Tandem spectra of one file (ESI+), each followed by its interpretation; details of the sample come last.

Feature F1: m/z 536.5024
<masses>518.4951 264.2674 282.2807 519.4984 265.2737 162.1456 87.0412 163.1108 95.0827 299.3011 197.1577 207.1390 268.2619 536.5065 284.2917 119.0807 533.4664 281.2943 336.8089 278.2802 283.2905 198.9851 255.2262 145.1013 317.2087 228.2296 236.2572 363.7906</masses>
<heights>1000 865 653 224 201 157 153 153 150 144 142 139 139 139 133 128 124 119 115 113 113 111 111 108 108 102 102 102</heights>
<ion>"C34H64NO2+ (H2O lost)" "C18H34N+" "C18H36NO+" "" "" "" "" "C11H15O+" "" "" "" "C13H19O2+" "C17H34NO+" "precursor" "" "" "" "" "" "" "" "" "" "C11H13+" "" "" "" ""</ion>
Result: Fragments are those of a ceramide. Mass fits Cer 18:1;O2/16:1, C34H65NO3, as [M+H]+. RT = 570 s

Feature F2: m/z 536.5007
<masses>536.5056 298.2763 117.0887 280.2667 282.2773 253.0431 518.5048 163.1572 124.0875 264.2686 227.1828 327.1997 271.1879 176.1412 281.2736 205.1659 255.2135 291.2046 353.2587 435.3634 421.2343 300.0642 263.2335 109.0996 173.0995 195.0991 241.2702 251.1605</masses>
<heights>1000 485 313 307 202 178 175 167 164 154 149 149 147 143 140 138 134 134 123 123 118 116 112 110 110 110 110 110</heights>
<ion>"precursor" "" "" "" "C18H36NO+" "" "" "" "" "C18H34N+" "" "" "" "" "" "" "" "" "" "" "" "" "" "" "" "" "" ""</ion>
Result: Lipid: Cer 18:1;O2/16:1 (C34H65NO3, [M+H]+). Double-bond positions are not determined. RT = 538 s

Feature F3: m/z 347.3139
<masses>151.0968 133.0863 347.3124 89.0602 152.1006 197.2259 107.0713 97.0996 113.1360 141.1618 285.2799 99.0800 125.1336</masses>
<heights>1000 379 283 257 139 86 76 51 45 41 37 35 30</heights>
<ion>"C6H15O4+" "" "precursor" "" "" "C14H29+" "C4H11O3+" "" "" "" "" "" ""</ion>
Result: Composition C20H43O4+; not identified further. Likely class: Organooxygen compounds. RT = 398 s

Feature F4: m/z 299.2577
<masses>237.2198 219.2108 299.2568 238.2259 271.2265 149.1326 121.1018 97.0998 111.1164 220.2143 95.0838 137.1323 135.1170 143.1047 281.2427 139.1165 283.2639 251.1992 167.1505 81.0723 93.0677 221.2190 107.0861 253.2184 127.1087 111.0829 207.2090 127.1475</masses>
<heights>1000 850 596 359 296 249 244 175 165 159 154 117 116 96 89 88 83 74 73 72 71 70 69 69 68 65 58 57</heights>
<ion>"C16H29O+ (C2H6O2 lost)" "C16H27+ (C2H8O3 lost)" "precursor" "" "C16H31O3+ (C2H4 lost)" "C11H17+" "C9H13+" "C7H13+" "C8H15+" "" "" "C10H17+" "C10H15+" "" "" "" "" "C16H27O2+ (C2H8O lost)" "" "" "" "" "C8H11+" "" "" "" "C15H27+ (C3H8O3 lost)" "C9H19+"</ion>
Result: Composition C18H35O3+; not identified further. RT = 438 s

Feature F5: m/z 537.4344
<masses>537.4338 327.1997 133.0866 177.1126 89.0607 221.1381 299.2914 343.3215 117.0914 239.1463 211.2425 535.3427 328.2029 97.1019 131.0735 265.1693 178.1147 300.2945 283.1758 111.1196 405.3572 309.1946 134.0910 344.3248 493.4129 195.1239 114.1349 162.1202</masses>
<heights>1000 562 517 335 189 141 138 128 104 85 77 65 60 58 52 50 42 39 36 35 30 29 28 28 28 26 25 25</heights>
<ion>"precursor" "C14H31O8+" "" "" "" "" "" "C21H43O3+" "C6H13O2+" "" "C15H31+" "" "" "C7H13+" "" "" "" "" "C12H27O7+" "" "C23H49O5+" "" "" "" "C27H57O7+ (C2H4O lost)" "C8H19O5+" "" ""</ion>
Result: Likely formula C29H60O8 ([M+H]+, ion C29H61O8+). Likely class: Organooxygen compounds. RT = 461 s.
Chance of each structure for C29H60O8 [M+H]+: CCCCCCCCCCCCCCCOCCOCCOCCOCCOCCOCCOCCO 0.29; other 0.71

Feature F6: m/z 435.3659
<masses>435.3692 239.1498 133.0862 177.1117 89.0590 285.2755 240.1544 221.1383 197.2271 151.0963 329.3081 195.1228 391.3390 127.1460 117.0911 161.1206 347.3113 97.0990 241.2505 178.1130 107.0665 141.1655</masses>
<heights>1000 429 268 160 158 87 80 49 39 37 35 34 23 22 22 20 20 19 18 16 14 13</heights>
<ion>"precursor" "C10H23O6+" "" "" "" "" "" "" "C14H29+" "C6H15O4+" "" "C8H19O5+" "" "" "C6H13O2+" "" "" "" "" "" "" ""</ion>
Result: Level 3: related to the [M+H]+ ion of Laureth-5, CCCCCCCCCCCCOCCOCCOCCOCCOCCO, with +C2H4 (+28.0313 Da). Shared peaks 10, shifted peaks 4. Formula C24H50O6, [M+H]+. Suggests C2H4 more (chain two carbons longer, or two methyls). The link is tentative. RT = 442 s

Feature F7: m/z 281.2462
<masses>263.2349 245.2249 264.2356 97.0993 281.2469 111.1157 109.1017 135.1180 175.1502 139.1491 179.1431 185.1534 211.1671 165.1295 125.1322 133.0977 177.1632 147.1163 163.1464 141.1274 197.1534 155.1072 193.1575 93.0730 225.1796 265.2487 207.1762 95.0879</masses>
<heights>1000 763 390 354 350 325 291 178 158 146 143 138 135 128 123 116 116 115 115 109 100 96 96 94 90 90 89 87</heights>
<ion>"C18H31O+ (H2O lost)" "C18H29+ (2 H2O lost)" "" "" "precursor" "C8H15+" "C8H13+" "" "" "C10H19+" "C12H19O+" "C11H21O2+ (C7H12 lost)" "" "" "C9H17+" "" "C13H21+" "C11H15+" "" "C9H17O+" "C12H21O2+ (C6H12 lost)" "C9H15O2+" "C13H21O+ (C5H12O lost)" "" "" "" "" ""</ion>
Result: Composition C18H33O2+; not identified further. Likely class: Fatty Acyls. RT = 443 s

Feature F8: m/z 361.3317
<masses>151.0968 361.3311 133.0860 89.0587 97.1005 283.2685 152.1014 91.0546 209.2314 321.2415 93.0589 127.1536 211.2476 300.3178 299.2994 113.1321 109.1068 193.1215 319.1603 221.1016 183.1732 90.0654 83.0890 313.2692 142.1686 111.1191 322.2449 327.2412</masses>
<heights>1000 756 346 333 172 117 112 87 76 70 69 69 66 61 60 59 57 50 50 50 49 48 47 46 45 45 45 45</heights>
<ion>"C6H15O4+" "precursor" "" "" "C7H13+" "" "" "C7H7+" "" "" "" "" "" "" "" "C8H17+" "" "" "" "" "C12H23O+" "" "" "" "" "" "" ""</ion>
Result: Likely formula C21H44O4 ([M+H]+, ion C21H45O4+). Likely class: Organooxygen compounds. RT = 433 s.
Chance of each structure for C21H44O4 [M+H]+: 2-[2-(2-pentadecoxyethoxy)ethoxy]ethanol, CCCCCCCCCCCCCCCOCCOCCOCCO 0.48; 1-[2-[2-(2-pentoxyethoxy)ethoxy]ethoxy]decane, CCCCCCCCCCOCCOCCOCCOCCCCC 0.04; other 0.48

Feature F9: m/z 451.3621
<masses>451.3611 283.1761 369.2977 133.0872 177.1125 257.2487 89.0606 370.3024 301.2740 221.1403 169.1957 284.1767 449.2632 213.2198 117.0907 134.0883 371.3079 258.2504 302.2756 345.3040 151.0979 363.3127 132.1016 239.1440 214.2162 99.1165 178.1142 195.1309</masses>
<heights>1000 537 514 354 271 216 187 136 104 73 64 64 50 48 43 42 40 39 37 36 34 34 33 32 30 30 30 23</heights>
<ion>"precursor" "C12H27O7+" "C22H41O4+ (C2H10O3 lost)" "" "" "C16H33O2+" "" "" "C18H37O3+" "" "C12H25+" "" "" "C14H29O+" "C6H13O2+" "" "" "" "" "" "" "C20H43O5+ (C4H8O2 lost)" "" "" "" "C7H15+" "" ""</ion>
Result: Likely formula C24H50O7 ([M+H]+, ion C24H51O7+). Likely class: Organooxygen compounds. RT = 402 s.
Chance of each structure for C24H50O7 [M+H]+: Hexaethylene glycol monododecyl ether, CCCCCCCCCCCCOCCOCCOCCOCCOCCOCCO 0.30; other 0.70

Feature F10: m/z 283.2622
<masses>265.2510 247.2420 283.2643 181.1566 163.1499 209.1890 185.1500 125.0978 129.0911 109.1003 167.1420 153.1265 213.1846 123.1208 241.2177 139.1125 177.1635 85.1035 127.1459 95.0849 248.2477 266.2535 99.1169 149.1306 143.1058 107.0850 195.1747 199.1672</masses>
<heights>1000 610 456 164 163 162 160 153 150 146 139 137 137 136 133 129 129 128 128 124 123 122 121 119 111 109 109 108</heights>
<ion>"C18H33O+ (H2O lost)" "C18H31+ (2 H2O lost)" "precursor" "" "" "C14H25O+ (C4H10O lost)" "" "" "C7H13O2+" "C8H13+" "C11H19O+" "C10H17O+" "C13H25O2+ (C5H10 lost)" "" "C15H29O2+ (C3H6 lost)" "C9H15O+" "" "" "" "C7H11+" "" "" "C7H15+" "" "C8H15O2+" "C8H11+" "C13H23O+ (C5H12O lost)" ""</ion>
Result: Composition C18H35O2+; not identified further. RT = 469 s

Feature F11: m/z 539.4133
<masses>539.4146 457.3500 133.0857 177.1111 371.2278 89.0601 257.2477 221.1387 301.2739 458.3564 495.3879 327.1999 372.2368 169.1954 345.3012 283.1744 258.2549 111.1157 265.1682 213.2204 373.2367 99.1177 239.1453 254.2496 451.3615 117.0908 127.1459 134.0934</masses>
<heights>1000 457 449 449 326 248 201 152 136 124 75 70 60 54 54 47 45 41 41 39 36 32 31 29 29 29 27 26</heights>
<ion>"precursor" "C26H49O6+ (C2H10O3 lost)" "C6H13O3+" "C8H17O4+" "C16H35O9+" "C4H9O2+" "C16H33O2+" "C10H21O5+" "C18H37O3+" "" "C26H55O8+ (C2H4O lost)" "C14H31O8+" "" "C12H25+" "C20H41O4+" "C12H27O7+" "" "C8H15+" "" "C14H29O+" "" "C7H15+" "" "" "C24H51O7+ (C4H8O2 lost)" "C6H13O2+" "" ""</ion>
Result: Likely formula C28H58O9 ([M+H]+, ion C28H59O9+). Likely class: Organooxygen compounds. RT = 399 s.
Chance of each structure for C28H58O9 [M+H]+: Octaethylene glycol monododecyl ether, CCCCCCCCCCCCOCCOCCOCCOCCOCCOCCOCCOCCO 0.34; other 0.66

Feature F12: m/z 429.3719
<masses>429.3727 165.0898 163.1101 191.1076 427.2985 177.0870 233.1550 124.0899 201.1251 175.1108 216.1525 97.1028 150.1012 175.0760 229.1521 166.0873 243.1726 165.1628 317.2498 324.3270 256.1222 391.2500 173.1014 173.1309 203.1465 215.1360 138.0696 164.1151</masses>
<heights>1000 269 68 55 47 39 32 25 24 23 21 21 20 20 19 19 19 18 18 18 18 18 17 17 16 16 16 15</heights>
<ion>"precursor" "C10H13O2+" "C11H15O+" "C12H15O2+" "" "" "C15H21O2+" "" "" "C12H15O+" "" "" "" "C11H11O2+" "" "" "C17H23O+" "C12H21+" "" "" "" "" "" "C13H17+" "" "" "" ""</ion>
Result: Composition C29H49O2+; not identified further. RT = 583 s

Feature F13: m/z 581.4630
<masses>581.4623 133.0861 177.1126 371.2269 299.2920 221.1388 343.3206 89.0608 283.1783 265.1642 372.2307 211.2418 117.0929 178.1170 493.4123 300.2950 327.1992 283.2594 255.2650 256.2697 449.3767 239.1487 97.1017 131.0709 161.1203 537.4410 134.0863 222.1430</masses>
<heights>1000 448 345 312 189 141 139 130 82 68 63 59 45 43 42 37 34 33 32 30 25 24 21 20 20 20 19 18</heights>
<ion>"precursor" "" "" "C16H35O9+" "C19H39O2+" "" "C21H43O3+" "" "" "C12H25O6+" "" "C15H31+" "" "" "C27H57O7+ (C4H8O2 lost)" "" "C14H31O8+" "" "" "" "" "C10H23O6+" "C7H13+" "C6H11O3+" "" "" "" ""</ion>
Result: Likely formula C31H64O9 ([M+H]+, ion C31H65O9+). Likely class: Organooxygen compounds. RT = 458 s.
Chance of each structure for C31H64O9 [M+H]+: CCCCCCCCCCCCCCCOCCOCCOCCOCCOCCOCCOCCOCCO 0.28; other 0.72

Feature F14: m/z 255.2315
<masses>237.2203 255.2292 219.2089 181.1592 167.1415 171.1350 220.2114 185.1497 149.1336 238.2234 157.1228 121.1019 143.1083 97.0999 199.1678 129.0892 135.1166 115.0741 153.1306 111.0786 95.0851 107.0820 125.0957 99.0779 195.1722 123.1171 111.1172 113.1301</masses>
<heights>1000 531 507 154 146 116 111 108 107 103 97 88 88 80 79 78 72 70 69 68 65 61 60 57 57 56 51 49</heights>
<ion>"C16H29O+ (H2O lost)" "precursor" "C16H27+ (2 H2O lost)" "C12H21O+ (C4H10O lost)" "C11H19O+ (C5H12O lost)" "" "" "" "" "" "C9H17O2+ (C7H14 lost)" "C9H13+" "" "C7H13+" "C12H23O2+ (C4H8 lost)" "" "C10H15+" "C6H11O2+" "" "" "C7H11+" "" "C8H13O+" "" "" "C9H15+" "C8H15+" ""</ion>
Result: Composition C16H31O2+; not identified further. RT = 429 s

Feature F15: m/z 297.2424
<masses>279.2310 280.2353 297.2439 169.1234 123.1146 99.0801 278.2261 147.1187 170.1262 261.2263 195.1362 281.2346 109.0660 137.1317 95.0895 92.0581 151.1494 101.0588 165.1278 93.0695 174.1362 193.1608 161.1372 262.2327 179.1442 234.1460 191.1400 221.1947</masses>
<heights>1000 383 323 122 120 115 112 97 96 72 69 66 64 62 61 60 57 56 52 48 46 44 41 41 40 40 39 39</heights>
<ion>"C18H31O2+ (H2O lost)" "" "precursor" "C10H17O2+" "" "C6H11O+" "" "" "" "" "C12H19O2+" "" "" "C10H17+" "" "" "" "C5H9O2+" "C11H17O+" "C7H9+" "" "" "" "" "C12H19O+" "" "" ""</ion>
Result: Composition C18H33O3+; not identified further. RT = 383 s

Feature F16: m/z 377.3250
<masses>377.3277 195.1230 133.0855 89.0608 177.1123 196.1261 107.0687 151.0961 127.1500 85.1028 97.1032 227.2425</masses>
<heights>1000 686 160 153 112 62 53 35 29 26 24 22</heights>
<ion>"precursor" "C8H19O5+" "" "" "" "" "" "C6H15O4+" "" "" "" ""</ion>
Result: Likely formula C21H44O5 ([M+H]+, ion C21H45O5+). Likely class: Organooxygen compounds. RT = 424 s.
Chance of each structure for C21H44O5 [M+H]+: 2-[2-[2-(2-tridecoxyethoxy)ethoxy]ethoxy]ethanol, CCCCCCCCCCCCCOCCOCCOCCOCCO 0.43; 2-[2-[2-[2-(11-methyldodecoxy)ethoxy]ethoxy]ethoxy]ethanol, CC(C)CCCCCCCCCCOCCOCCOCCOCCO 0.05; other 0.52

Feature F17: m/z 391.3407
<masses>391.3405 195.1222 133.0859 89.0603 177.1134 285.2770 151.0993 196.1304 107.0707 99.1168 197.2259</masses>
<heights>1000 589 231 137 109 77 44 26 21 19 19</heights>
<ion>"precursor" "C8H19O5+" "" "" "" "C18H37O2+" "" "" "" "" ""</ion>
Result: Likely formula C22H46O5 ([M+H]+, ion C22H47O5+). Likely class: Organooxygen compounds. RT = 444 s.
Chance of each structure for C22H46O5 [M+H]+: 2-[2-[2-(2-tetradecoxyethoxy)ethoxy]ethoxy]ethanol, CCCCCCCCCCCCCCOCCOCCOCCOCCO 0.48; other 0.52

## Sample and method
Species: Homo sapiens
Mass spectrometer: maXis
Preparation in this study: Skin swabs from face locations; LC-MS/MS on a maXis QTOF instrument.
Material: facial skin swab
Time: day 1, 24 hours after first use
Treatment: Colgate facial cleanser
Data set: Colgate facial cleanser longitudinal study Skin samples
